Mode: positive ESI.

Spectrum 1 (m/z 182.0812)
(147.0436, 69) [C9H7O2+]
(136.0754, 524) [C8H10NO+ tyrosine immonium]
(123.0439, 364) [C7H7O2+]
(119.0489, 515) [C8H7O+]
(118.0643, 66) [C8H8N+]
(107.0487, 177) [C7H7O+ hydroxybenzyl]
(105.0443, 85)
(95.0491, 356) [C6H7O+ from *c1ccc(O)cc1]
(92.0570, 65)
(91.0540, 1000) [C7H7+ benzyl/tropylium]
Result: Putatively Tyrosine (C9H11NO3, [M+H]+): NC(Cc1ccc(O)cc1)C(=O)O. Observed at 38 s.

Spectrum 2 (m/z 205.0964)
(170.0594, 178) [C11H8NO+]
(159.0918, 158) [C10H11N2+ tryptophan immonium]
(146.0594, 851) [C9H8NO+]
(144.0801, 458) [C10H10N+]
(143.0727, 411) [C10H9N+•]
(142.0654, 194) [C10H8N+]
(132.0806, 205) [C9H10N+ from *Cc1c[nH]c2ccccc12]
(130.0657, 179) [C9H8N+ indolylmethyl (quinolinium)]
(118.0649, 1000) [C8H8N+ from *c1c[nH]c2ccccc12]
(117.0573, 138) [C8H7N+•]
Result: Putatively Tryptophan (C11H12N2O2, [M+H]+): NC(Cc1c[nH]c2ccccc12)C(=O)O Regioisomers cannot be ruled out by MS2. Observed at 98 s.

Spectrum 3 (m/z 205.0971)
(170.0594, 189) [C11H8NO+]
(146.0596, 993) [C9H8NO+]
(144.0801, 521) [C10H10N+]
(143.0718, 467) [C10H9N+•]
(142.0642, 263) [C10H8N+]
(132.0802, 289) [C9H10N+ from *Cc1c[nH]c2ccccc12]
(130.0649, 226) [C9H8N+ indolylmethyl (quinolinium)]
(118.0649, 1000) [C8H8N+ from *c1c[nH]c2ccccc12]
(117.0577, 154) [C8H7N+•]
(115.0541, 233) [C9H7+]
Result: Putatively Tryptophan (C11H12N2O2, [M+H]+): NC(Cc1c[nH]c2ccccc12)C(=O)O. Observed at 99 s.

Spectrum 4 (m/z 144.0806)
(144.0795, 1000) [precursor]
(142.0658, 60)
(128.0507, 112)
(127.0528, 134)
(118.0619, 72)
(117.0595, 283)
(116.0610, 172) [C9H8+•]
(115.0543, 605) [C9H7+]
(91.0547, 255) [C7H7+]
(89.0384, 60) [C7H5+]
Result: The ion is C10H10N+. (p = 1.00). Observed at 134 s.

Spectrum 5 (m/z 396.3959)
(396.3952, 96) [precursor]
(394.2891, 72)
(380.3730, 55)
(379.3691, 184) [C24H47N2O+]
(309.2957, 169)
(308.2953, 1000) [C20H38NO+]
(185.1326, 88) [C14H17+]
(174.1341, 60)
(173.1321, 404) [C13H17+]
Result: Ion C24H50N3O+, likely [M+H]+ of C24H49N3O; structure open. (p = 0.98). Observed at 344 s.

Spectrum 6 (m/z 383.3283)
(383.3310, 156)
(367.3053, 155)
(366.3017, 484) [C22H40NO3+]
(365.3175, 86) [C22H41N2O2+]
(347.3035, 80) [C22H39N2O+]
(320.2940, 64) [C21H38NO+]
(133.0961, 78) [C5H13N2O2+]
(116.0710, 483) [C5H10NO2+]
(115.0856, 1000) [C5H11N2O+]
(97.0752, 71) [C5H9N2+]
Result: Ion C22H43N2O3+, likely [M+H]+ of C22H42N2O3; structure open. (p = 0.95). Observed at 380 s.

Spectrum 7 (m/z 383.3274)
(383.3280, 92) [precursor]
(367.3051, 72)
(366.3011, 325) [C22H40NO3+]
(365.3185, 48)
(347.3063, 64) [C22H39N2O+]
(135.1168, 47) [C10H15+]
(133.0969, 121) [C5H13N2O2+]
(116.0704, 602) [C5H10NO2+]
(115.0865, 1000) [C5H11N2O+]
(95.0848, 46) [C7H11+]
Result: Ion C22H43N2O3+, likely [M+H]+ of C22H42N2O3; structure open. Likely class: Carboxylic acids and derivatives. (p = 0.97). Observed at 381 s.

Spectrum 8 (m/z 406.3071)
(406.3093, 102) [precursor]
(157.0790, 80)
(156.0768, 976) [C6H10N3O2+]
(137.0688, 39)
(111.0739, 56)
(110.0710, 1000) [C5H8N3+]
(95.0606, 35)
Result: The ion is C23H40N3O3+. (p = 1.00). Observed at 381 s.

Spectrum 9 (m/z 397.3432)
(397.3432, 434) [precursor]
(148.1163, 47)
(147.1127, 500) [C6H15N2O2+]
(135.1167, 40) [C10H15+]
(131.0893, 61)
(130.0862, 1000) [C6H12NO2+]
(129.1020, 661) [C6H13N2O+]
(95.0851, 59) [C7H11+]
(85.0842, 47)
(84.0808, 782) [C5H10N+]
Result: The ion is C23H45N2O3+. (p = 1.00). Observed at 383 s.

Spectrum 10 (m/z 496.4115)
(496.4083, 288) [precursor]
(480.3843, 345)
(479.3851, 1000) [C28H51N2O4+]
(397.3426, 193) [C23H45N2O3+]
(229.1531, 234) [C11H21N2O3+]
(184.1351, 105)
(147.1104, 89)
(130.0863, 292) [C6H12NO2+]
(129.1026, 153) [C6H13N2O+]
(84.0807, 185) [C5H10N+]
Result: The ion is C28H54N3O4+. (p = 0.93). Observed at 384 s.

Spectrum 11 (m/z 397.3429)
(397.3433, 292) [precursor]
(147.1126, 471) [C6H15N2O2+]
(135.1174, 67) [C10H15+]
(131.0900, 48)
(130.0859, 1000) [C6H12NO2+]
(129.1019, 654) [C6H13N2O+]
(121.1003, 37)
(95.0865, 66)
(85.0850, 56)
(84.0806, 914) [C5H10N+]
Result: The ion is C23H45N2O3+. (p = 1.00). Observed at 385 s.

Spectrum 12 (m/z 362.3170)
(362.3173, 453) [precursor]
(113.0899, 51)
(112.0866, 816) [C5H10N3+]
(96.0634, 51)
(95.0601, 1000) [C5H7N2+]
(83.0604, 34)
Result: The ion is C22H40N3O+. (p = 1.00). Observed at 390 s.

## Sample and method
Mass spectrometer: maXis
Study design: Crude synthetic mixtures of N-acyl amides, made with fatty acids of different chain lengths and unsaturation, were analysed by LC-MS/MS. The spectra serve as reference standards for reverse metabolomics searches of public datasets. There is no biological comparison.
This injection: run type: standard; method: LC-MS/MS positive mode, maXis Q-ToF; material: synthetic N-acyl amide mixture from C17:1 fatty acid
Dataset: Synthetic mixtures of acyl amides
Keywords: acyl amides, lipid
Accession: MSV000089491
